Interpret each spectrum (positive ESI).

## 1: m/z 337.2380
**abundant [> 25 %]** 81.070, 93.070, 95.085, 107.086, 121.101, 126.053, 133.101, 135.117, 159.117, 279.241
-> Unknown. RT = 225 s

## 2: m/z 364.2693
**abundant [> 25 %]** 275.200 [C18H27O2+ loss of H11NO4], 293.211 [C18H29O3+ loss of H9NO3], 311.221 [C18H31O4+ loss of 2 H2O + NH3]
**less abundant [5–25 %]** 81.070 [C6H9+], 95.085 [C7H11+], 150.091 [C9H12NO+], 257.190, 275.176, 276.204, 294.214
-> Ion formula C18H38NO6+; adduct and structure open. (p = 1.00). RT = 227 s

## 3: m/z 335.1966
**abundant [> 25 %]** 122.060 [C7H8NO+], 138.092 [C8H12NO+ loss of C10H15NO3], 150.055 [C8H8NO2+ loss of C10H19NO2], 272.128 [C16H18NO3+ loss of C2H9NO], 289.154 [C16H21N2O3+ loss of C2H6O]
**less abundant [5–25 %]** 97.065 [C6H9O+], 140.107 [C8H14NO+ loss of C10H13NO3], 152.070 [C8H10NO2+ loss of C10H17NO2], 164.071 [C9H10NO2+ loss of C9H17NO2], 290.158
-> Level 4: C18H26N2O4 | [M+H]+. RT = 228 s

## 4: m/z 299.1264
**abundant [> 25 %]** 107.049 [C7H7O+ loss of C11H12O3], 133.065 [C9H9O+ loss of C9H10O3]
**less abundant [5–25 %]** 108.053, 134.068, 145.065 [C10H9O+ loss of C8H10O3], 149.060 [C9H9O2+ loss of C9H10O2], 245.096 [C18H13O+ loss of 3 H2O], 263.106 [C18H15O2+ loss of 2 H2O], 271.144, 281.117 [C18H17O3+ loss of H2O]
-> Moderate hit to Enterolactone, c1ccc(O)cc1CC1C(=O)OCC1Cc1cccc(O)c1; C18H18O4 as [M+H]+. The formula is firmer than the structure. RT = 230 s

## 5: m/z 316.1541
**abundant [> 25 %]** 107.049 [C7H7O+], 133.065 [C9H9O+ loss of C9H13NO3], 263.107 [C18H15O2+ loss of 2 H2O + NH3], 281.117 [C18H17O3+ loss of H2O + NH3]
**less abundant [5–25 %]** 95.085 [C7H11+], 134.068, 149.060 [C9H9O2+ loss of C9H13NO2], 229.133, 289.155, 299.126
-> Ion formula C18H22NO4+; adduct and structure open. Class: Furanoid lignans. (p = 1.00). RT = 231 s

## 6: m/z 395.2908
**abundant [> 25 %]** 70.065 [C4H8N+], 81.070 [C6H9+], 87.092 [C4H11N2+], 359.269 [C22H35N2O2+ loss of 2 H2O], 377.279 [C22H37N2O3+ loss of H2O]
**less abundant [5–25 %]** 86.096 [C5H12N+], 95.085 [C7H11+], 166.086 [C9H12NO2+], 180.066 [C9H10NO3+], 395.290 [C22H39N2O4+ (precursor)]
-> Ion formula probably C22H39N2O4+. (p = 0.55). RT = 231 s

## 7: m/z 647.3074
**abundant [> 25 %]** 138.092 [C8H12NO+], 148.076 [C9H10NO+], 166.086 [C9H12NO2+], 180.102 [C10H14NO2+], 204.066 [C11H10NO3+], 285.123 [C16H17N2O3+], 297.123 [C17H17N2O3+], 325.118 [C18H17N2O4+], 337.118 [C19H17N2O4+], 450.201 [C25H28N3O5+ loss of C10H15NO3]
-> Ion C35H43N4O8+, likely [M+H]+ of C35H42N4O8; structure open. Class: Tetrapyrroles and derivatives. (p = 0.96). RT = 233 s.
Candidates for C35H42N4O8 [M+H]+, with the chance of each: 13% CCC1=C(C)C(Cc2[nH]c(C3c4[nH]c(Cc5[nH]c(C=O)c(C)c5CCO)c(C)c4C(=O)C3C(=O)OC)c(CCC(=O)O)c2C)NC1=O (in silico); 6% C=CC1=C(C)C(Cc2[nH]c(C3c4[nH]c(CC5(CO)NC(=O)C(C)=C5CC)c(C)c4C(=O)C3C(=O)OC)c(CCC(=O)O)c2C)NC1=O; 81% something else

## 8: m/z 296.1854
**abundant [> 25 %]** 133.065 [C9H9O+ loss of C7H17NO3], 147.081 [C10H11O+ loss of C6H15NO3], 225.127 [C16H17O+ loss of H9NO3], 243.138 [C16H19O2+ loss of 2 H2O + NH3], 261.148 [C16H21O3+ loss of H2O + NH3]
**less abundant [5–25 %]** 95.085 [C7H11+], 107.049 [C7H7O+ loss of C9H19NO3], 215.143 [C15H19O+ loss of CH7NO3], 244.141, 262.152
-> Ion C16H26NO4+, likely [M+NH4]+ of C16H22O4; structure open. (p = 0.96). RT = 233 s

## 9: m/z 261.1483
**abundant [> 25 %]** 133.065 [C9H9O+ loss of C7H12O2], 147.081 [C10H11O+ loss of C6H10O2], 261.148 [C16H21O3+ (precursor)]
**less abundant [5–25 %]** 81.070 [C6H9+ loss of C10H12O3], 107.049 [C7H7O+ loss of C9H14O2], 134.068, 159.080 [C11H11O+ loss of C5H10O2], 161.096 [C11H13O+ loss of C5H8O2], 225.127 [C16H17O+ loss of 2 H2O], 243.138 [C16H19O2+ loss of H2O]
-> Ion formula C16H21O3+; adduct and structure open. (p = 0.99) Co-elutes with scan 8, which gives this ion as a fragment: possibly formed in the source. RT = 233 s

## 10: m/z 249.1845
**abundant [> 25 %]** 79.054 [C6H7+ loss of C10H18O2], 81.070 [C6H9+ loss of C10H16O2], 93.070 [C7H9+ loss of C9H16O2], 95.086 [C7H11+ loss of C9H14O2], 107.086 [C8H11+ loss of C8H14O2], 121.101 [C9H13+ loss of C7H12O2], 135.117 [C10H15+ loss of C6H10O2], 249.185 [C16H25O2+ (precursor)]
**less abundant [5–25 %]** 67.054 [C5H7+ loss of C11H18O2], 137.096 [C9H13O+ loss of C7H12O]
-> Ion formula C16H25O2+; adduct and structure open. (p = 1.00). RT = 234 s

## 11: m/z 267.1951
**abundant [> 25 %]** 81.070 [C6H9+ loss of C10H18O3], 83.086 [C6H11+ loss of C10H16O3], 93.070 [C7H9+ loss of C9H18O3], 107.085 [C8H11+ loss of C8H16O3], 121.101 [C9H13+ loss of C7H14O3], 133.101 [C10H13+ loss of C6H14O3], 135.117 [C10H15+ loss of C6H12O3], 137.096 [C9H13O+ loss of C7H14O2], 151.112 [C10H15O+ loss of C6H12O2], 249.185 [C16H25O2+ loss of H2O]
-> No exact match. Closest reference: FA 18:2;O3 ([M+H-2H2O]+ 293.2111), shifted by -26.0157 (-C2H2). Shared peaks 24, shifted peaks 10. That gives C16H27O3+. The formula is firmer than the structure. RT = 234 s

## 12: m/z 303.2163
**abundant [> 25 %]** 249.185 [C16H25O2+ loss of 3 H2O]
**less abundant [5–25 %]** 81.070 [C6H9+], 93.070 [C7H9+], 107.086 [C8H11+ loss of C8H20O5], 121.101 [C9H13+ loss of C7H18O5], 133.101 [C10H13+ loss of C6H18O5], 135.117 [C10H15+ loss of C6H16O5], 231.174 [C16H23O+ loss of H8O4], 250.188, 267.195 [C16H27O3+ loss of 2 H2O]
-> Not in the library, but it fragments like 13,14-dihydro Prostaglandin F1-alpha (CCCCCC(O)CCC1C(O)CC(O)C1CCCCCCC(=O)O) offset by -56.0626 = -C4H8. 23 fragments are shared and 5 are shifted. Likely C16H30O5, observed as [M+H]+. Treat the relationship as a lead only. RT = 236 s

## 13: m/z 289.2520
**abundant [> 25 %]** 69.070 [C5H9+], 81.070 [C6H9+], 93.070 [C7H9+ loss of C13H24O], 95.085 [C7H11+ loss of C13H22O], 107.086 [C8H11+ loss of C12H22O], 109.101 [C8H13+ loss of C12H20O], 121.101 [C9H13+ loss of C11H20O], 123.117 [C9H15+ loss of C11H18O], 135.117 [C10H15+ loss of C10H18O], 217.195 [C16H25+ loss of C4H8O]
-> Ion formula C20H33O+; adduct and structure open. (p = 1.00). RT = 237 s

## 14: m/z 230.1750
**abundant [> 25 %]** 86.096 [C5H12N+ loss of C7H12O3], 132.102 [C6H14NO2+ loss of C6H10O]
**less abundant [5–25 %]** 71.086, 72.081, 83.086 [C6H11+ loss of C6H13NO3], 99.080 [C6H11O+ loss of C6H13NO2], 118.086 [C5H12NO2+ loss of C7H12O], 144.045, 149.133, 167.143
-> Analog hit: Leu-C9:0 | CCCCCCCCC(=O)NC(CC(C)C)C(=O)O | [M+H]+ | delta -42.0470 | -C3H6. 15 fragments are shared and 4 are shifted. Likely C12H23NO3, observed as [M+H]+. The link is tentative. RT = 237 s

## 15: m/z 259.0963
**abundant [> 25 %]** 121.065 [C8H9O+ (piece *C(C)c1ccc(O)cc1)], 149.060 [C9H9O2+ (piece *C(=O)C(C)c1ccc(O)cc1)]
**less abundant [5–25 %]** 109.101, 127.112, 137.060 [C8H9O2+ loss of C7H6O2], 150.063, 165.055 [C9H9O3+ (piece *C(C)C(=O)c1ccc(O)cc1O)], 179.107, 197.118, 259.096 [C15H15O4+ (precursor)]
-> O-Desmethylangolensin, CC(C(=O)c1ccc(O)cc1O)c1ccc(O)cc1; C15H14O4, [M+H]+. No standard was run. (p = 0.94). RT = 239 s.
Candidates for C15H14O4 [M+H]+, with the chance of each: 94% O-Desmethylangolensin, CC(C(=O)c1ccc(O)cc1O)c1ccc(O)cc1; 6% something else

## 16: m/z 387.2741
**abundant [> 25 %]** 71.086 [C5H11+], 95.085 [C7H11+], 109.101 [C8H13+], 277.216 [C18H29O2+ loss of C3H10O4], 295.227 [C18H31O3+ loss of C3H8O3]
**less abundant [5–25 %]** 81.070 [C6H9+], 93.070 [C7H9+], 121.101 [C9H13+], 133.101 [C10H13+], 296.230
-> Ion C21H39O6+, likely [M+H]+ of C21H38O6; structure open. (p = 0.92). RT = 240 s

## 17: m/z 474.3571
**abundant [> 25 %]** 121.101 [C9H13+], 149.096 [C10H13O+], 161.132 [C12H17+], 180.102 [C10H14NO2+], 255.211 [C19H27+], 273.221 [C19H29O+], 385.309 [C26H41O2+ loss of C3H7NO2], 414.336 [C27H44NO2+ loss of C2H4O2], 415.339, 474.358 [C29H48NO4+ (precursor)]
-> Ion formula C29H48NO4+; adduct and structure open. Class: Steroids and steroid derivatives. (p = 1.00). RT = 241 s

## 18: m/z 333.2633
**abundant [> 25 %]** 67.054 [C5H7+], 81.070 [C6H9+], 95.085 [C7H11+], 109.101 [C8H13+], 123.117 [C9H15+], 279.232 [C18H31O2+ loss of 3 H2O]
**less abundant [5–25 %]** 69.070 [C5H9+], 121.101 [C9H13+], 261.221 [C18H29O+ loss of H8O4], 280.235
-> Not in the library, but it fragments like 13,14-dihydro Prostaglandin F1-alpha (CCCCCC(O)CCC1C(O)CC(O)C1CCCCCCC(=O)O) offset by -26.0157 = -C2H2. (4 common, 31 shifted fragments) Formula C18H36O5, [M+H]+. Probably C2H2 fewer; the site is not known. The formula is firmer than the structure. RT = 243 s

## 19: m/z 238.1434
**abundant [> 25 %]** 138.092 [C8H12NO+ loss of C5H8O2], 164.107 [C10H14NO+ loss of C3H6O2], 238.143 [C13H20NO3+ (precursor)]
**less abundant [5–25 %]** 55.055 [C4H7+ loss of C9H13NO3], 81.070 [C6H9+ loss of C7H11NO3], 94.065 [C6H8N+ loss of C7H12O3], 101.060 [C5H9O2+ loss of C8H11NO], 107.073 [C7H9N+•], 110.060 [C6H8NO+ loss of C7H12O2], 137.084 [C8H11NO+•]
-> Ion formula probably C13H20NO3+. (p = 0.88). RT = 243 s

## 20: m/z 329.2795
**abundant [> 25 %]** 84.081 [C5H10N+], 95.085 [C7H11+], 129.102 [C6H13N2O+], 130.086 [C6H12NO2+ loss of C12H25NO], 277.216, 295.227, 329.279 [C18H37N2O3+ (precursor)]
**less abundant [5–25 %]** 81.070 [C6H9+], 147.113 [C6H15N2O2+ loss of C12H22O], 238.143
-> Ion C18H37N2O3+, likely [M+H]+ of C18H36N2O3; structure open. (p = 0.76). RT = 244 s.
Candidates for C18H36N2O3 [M+H]+, with the chance of each: 28% Lys-C12:0, CCCCCCCCCCCC(=O)NC(CCCCN)C(=O)O; 5% Lauroyl Lysine, CCCCCCCCCCCC(=O)NCCCCC(N)C(=O)O; 67% something else

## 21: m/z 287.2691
**abundant [> 25 %]** 226.216 [C14H28NO+ loss of C2H7NO]
**less abundant [5–25 %]** 90.977, 109.101 [C8H13+ loss of C8H22N2O2], 203.071, 227.220, 270.242 [C16H32NO2+ loss of NH3], 287.269 [C16H35N2O2+ (precursor)]
**low abundance [≤ 5 %]** 81.070 [C6H9+], 95.085 [C7H11+ loss of C9H24N2O2], 251.200
-> Ion C16H35N2O2+, likely [M+H]+ of C16H34N2O2; structure open. (p = 0.95). RT = 245 s.
Candidates for C16H34N2O2 [M+H]+, with the chance of each: 47% N-[2-(2-hydroxyethylamino)ethyl]dodecanamide, CCCCCCCCCCCC(=O)NCCNCCO; 5% N-(2-aminoethyl)-N-(2-hydroxyethyl)dodecanamide, CCCCCCCCCCCC(=O)N(CCN)CCO; 48% something else

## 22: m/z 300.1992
**abundant [> 25 %]** 79.054 [C6H7+], 81.070 [C6H9+], 93.070 [C7H9+], 95.085 [C7H11+], 107.086 [C8H11+ loss of C8H19NO2S], 121.101 [C9H13+ loss of C7H17NO2S], 163.148 [C12H19+ loss of C4H11NO2S], 187.148 [C14H19+ loss of C2H11NO2S], 226.216 [C14H28NO+ loss of C2H2OS], 283.173 [C16H27O2S+ loss of NH3]
-> Ion formula C16H30NO2S+; adduct and structure open. (p = 0.93). RT = 247 s

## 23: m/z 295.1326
**abundant [> 25 %]** 121.065 [C8H9O+ loss of C11H10O2], 147.080 [C10H11O+ loss of C9H8O2], 149.060 [C9H9O2+ loss of C10H10O]
**less abundant [5–25 %]** 107.049 [C7H7O+ loss of C12H12O2], 122.068, 148.084, 150.063, 295.133 [C19H19O3+ (precursor)]
**low abundance [≤ 5 %]** 93.070, 277.216
-> Ion formula C19H19O3+; adduct and structure open. (p = 0.94). RT = 250 s

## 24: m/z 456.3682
**abundant [> 25 %]** 129.091 [C7H13O2+], 385.310 [C26H41O2+ loss of H9NO3]
**less abundant [5–25 %]** 81.070 [C6H9+], 93.070 [C7H9+], 95.086 [C7H11+], 119.086 [C9H11+], 159.117 [C12H15+], 367.299 [C26H39O+ loss of H11NO4], 386.313, 403.320 [C26H43O3+ loss of 2 H2O + NH3]
-> Ion formula C26H50NO5+; adduct and structure open. (p = 0.99). RT = 251 s

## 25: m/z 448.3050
**abundant [> 25 %]** 119.049 [C8H7O+], 145.101 [C11H13+], 309.257 [C23H33+ loss of C3H9NO5], 355.263 [C24H35O2+ loss of C2H7NO3]
**less abundant [5–25 %]** 81.070 [C6H9+], 95.086 [C7H11+], 149.133 [C11H17+], 310.261, 337.252 [C24H33O+ loss of C2H9NO4], 448.306 [C26H42NO5+ (precursor)]
-> Ion formula C26H42NO5+; adduct and structure open. Class: Steroids and steroid derivatives. (p = 1.00). RT = 251 s

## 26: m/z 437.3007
**abundant [> 25 %]** 97.101 [C7H13+], 204.175 [C14H22N+], 267.207 [C15H27N2O2+ loss of C9H14O3], 276.196 [C17H26NO2+ loss of C7H15NO3], 339.228 [C18H31N2O4+ loss of C6H10O], 437.301 [C24H41N2O5+ (precursor)]
**less abundant [5–25 %]** 84.081 [C5H10N+], 205.178, 277.199, 321.217 [C18H29N2O3+ loss of C6H12O2]
-> Ion formula probably C24H41N2O5+. (p = 0.64). RT = 253 s

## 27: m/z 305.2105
**abundant [> 25 %]** 149.096 [C10H13O+ loss of C9H16O2]
**less abundant [5–25 %]** 123.117 [C9H15+ loss of C10H14O3], 150.099
**low abundance [≤ 5 %]** 81.070, 83.049, 84.044, 90.977, 109.101, 180.102, 189.127
-> Ion C19H29O3+, likely [M+H]+ of C19H28O3; structure open. (p = 0.95). RT = 253 s.
Candidates for C19H28O3 [M+H]+, with the chance of each: 15% Cc1cc(C)c2c(c1C)OC(C)(CCCC(C)C(=O)O)CC2 (in silico); 85% something else

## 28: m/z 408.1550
**abundant [> 25 %]** 263.081 [C16H11N2O2+ loss of C6H11NO3], 281.091 [C16H13N2O3+ loss of C6H9NO2], 309.087 [C17H13N2O4+ loss of C5H9NO], 355.263, 408.155 [C22H22N3O5+ (precursor)]
**less abundant [5–25 %]** 95.086 [C7H11+], 255.210, 310.090, 362.150 [C21H20N3O3+ loss of CH2O2], 373.274
-> Ion C22H22N3O5+, likely [M+H]+ of C22H21N3O5; structure open. (p = 0.94). RT = 256 s

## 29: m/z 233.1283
**abundant [> 25 %]** 233.128 [C13H17N2O2+ (precursor)]
**less abundant [5–25 %]** 191.118 [C11H15N2O+ loss of C2H2O], 192.102 [C11H14NO2+ loss of C2H3N]
**low abundance [≤ 5 %]** 150.091 [C9H12NO+ loss of C4H5NO], 163.087 [C9H11N2O+ loss of C4H6O], 164.107 [C10H14NO+ loss of C3H3NO], 174.092 [C11H12NO+ loss of C2H5NO], 190.110 [C11H14N2O+•], 192.121, 215.118 [C13H15N2O+ loss of H2O]
-> Ion formula C13H17N2O2+; adduct and structure open. (p = 1.00). RT = 263 s

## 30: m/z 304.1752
**abundant [> 25 %]** 113.060 [C6H9O2+ loss of C8H17NO4], 122.081
**less abundant [5–25 %]** 56.050, 57.070 [C4H9+], 58.066, 71.086 [C5H11+], 74.060, 81.070 [C6H9+], 90.977, 114.063
-> Ion formula C14H26NO6+; adduct and structure open. (p = 1.00). RT = 263 s

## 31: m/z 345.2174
**abundant [> 25 %]** 285.196 [C18H25N2O+ loss of C2H4O2], 345.217 [C20H29N2O3+ (precursor)]
**less abundant [5–25 %]** 146.060 [C9H8NO+ loss of C11H21NO2], 147.055 [C8H7N2O+ loss of C12H22O2], 206.069 [C10H10N2O3+•], 207.076 [C10H11N2O3+ loss of C10H18], 219.076 [C11H11N2O3+ loss of C9H18], 284.201 [C19H26NO+ loss of CH3NO2], 286.199
**low abundance [≤ 5 %]** 135.117 [C10H15+]
-> Ion C20H29N2O3+, likely [M+H]+ of C20H28N2O3; structure open. (p = 0.84). RT = 264 s

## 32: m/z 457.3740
**abundant [> 25 %]** 158.092 [C6H12N3O2+], 230.248, 457.374 [C24H49N4O4+ (precursor)]
**less abundant [5–25 %]** 70.065 [C4H8N+], 95.086 [C7H11+], 105.070 [C8H9+], 107.086 [C8H11+], 121.101 [C9H13+], 165.091 [C10H13O2+], 175.119 [C6H15N4O2+]
-> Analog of FA 18:1 amide of arginine; mass difference +18.0106, +H2O. 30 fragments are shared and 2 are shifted. That gives C24H49N4O4+. The scaffold is a hypothesis. RT = 267 s

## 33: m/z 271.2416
**abundant [> 25 %]** 90.977, 109.101 [C8H13+ loss of C12H18], 119.086 [C9H11+ loss of C11H20], 121.101 [C9H13+ loss of C11H18], 271.242 [C20H31+ (precursor)]
**less abundant [5–25 %]** 81.070 [C6H9+ loss of C14H22], 83.086 [C6H11+ loss of C14H20], 95.085 [C7H11+ loss of C13H20], 133.101 [C10H13+ loss of C10H18], 135.117 [C10H15+ loss of C10H16]
-> Ion formula C20H31+; adduct and structure open. (p = 1.00). RT = 271 s

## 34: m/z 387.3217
**abundant [> 25 %]** 105.070 [C8H9+], 115.087 [C5H11N2O+], 254.248 [C16H32NO+ loss of C5H11NO3], 387.322 [C21H43N2O4+ (precursor)]
**less abundant [5–25 %]** 70.065 [C4H8N+], 134.081 [C5H12NO3+], 195.138 [C12H19O2+ loss of C9H24N2O2], 255.251, 298.274 [C18H36NO2+ loss of C3H7NO2], 326.268 [C19H36NO3+ loss of C2H7NO]
-> Ion formula probably C21H43N2O4+. (p = 0.54). RT = 272 s

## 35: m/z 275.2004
**abundant [> 25 %]** 95.085 [C7H11+ loss of C11H16O2], 119.086 [C9H11+ loss of C9H16O2], 121.101 [C9H13+ loss of C9H14O2], 131.086 [C10H11+ loss of C8H16O2], 133.101 [C10H13+ loss of C8H14O2], 135.081 [C9H11O+ loss of C9H16O], 145.101 [C11H13+ loss of C7H14O2], 157.101 [C12H13+ loss of C6H14O2], 159.117 [C12H15+ loss of C6H12O2], 173.133 [C13H17+ loss of C5H10O2]
-> Ion formula C18H27O2+; adduct and structure open. (p = 1.00). RT = 273 s

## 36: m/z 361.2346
**abundant [> 25 %]** 361.235 [C20H34NaO4+ (precursor)]
**less abundant [5–25 %]** 90.977, 139.037 [C5H8NaO3+], 158.964
**low abundance [≤ 5 %]** 91.890, 95.086 [C7H11+], 101.060 [C5H9O2+], 109.101 [C8H13+], 226.951, 274.052
-> Ion C20H34NaO4+, likely [M+Na]+ of C20H34O4; structure open. (p = 0.92). RT = 283 s

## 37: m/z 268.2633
**abundant [> 25 %]** 83.086 [C6H11+ loss of C11H23NO], 226.253 [C15H32N+ loss of C2H2O], 268.263 [C17H34NO+ (precursor)]
**less abundant [5–25 %]** 57.070 [C4H9+], 60.045 [C2H6NO+], 69.070 [C5H9+ loss of C12H25NO], 72.045 [C3H6NO+ loss of C14H28], 95.085 [C7H11+ loss of C10H23NO], 97.101 [C7H13+ loss of C10H21NO], 227.256
-> Ion C17H34NO+, likely [M+H]+ of C17H33NO; structure open. (p = 0.72). RT = 286 s.
Candidates for C17H33NO [M+H]+, with the chance of each: 26% N-[(E)-pentadec-2-enyl]acetamide, CCCCCCCCCCCCC=CCNC(C)=O; 74% something else

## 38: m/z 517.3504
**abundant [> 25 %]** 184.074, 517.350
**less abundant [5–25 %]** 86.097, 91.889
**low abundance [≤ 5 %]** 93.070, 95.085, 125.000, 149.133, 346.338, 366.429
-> No annotation. RT = 289 s

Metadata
Organism or sample type: Homo sapiens
Acquired on: Q Exactive
Study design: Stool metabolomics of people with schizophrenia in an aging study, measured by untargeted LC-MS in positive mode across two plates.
Preparation in this study: Stool extracts, untargeted LC-MS/MS on a Q Exactive, positive mode, 2 µL injection; samples run in two plates with blanks and QC mixes.
Method: positive mode, Q Exactive
Clinical group: schizophrenia
Material: stool
Study: Schizophrenia and aging study
Accession: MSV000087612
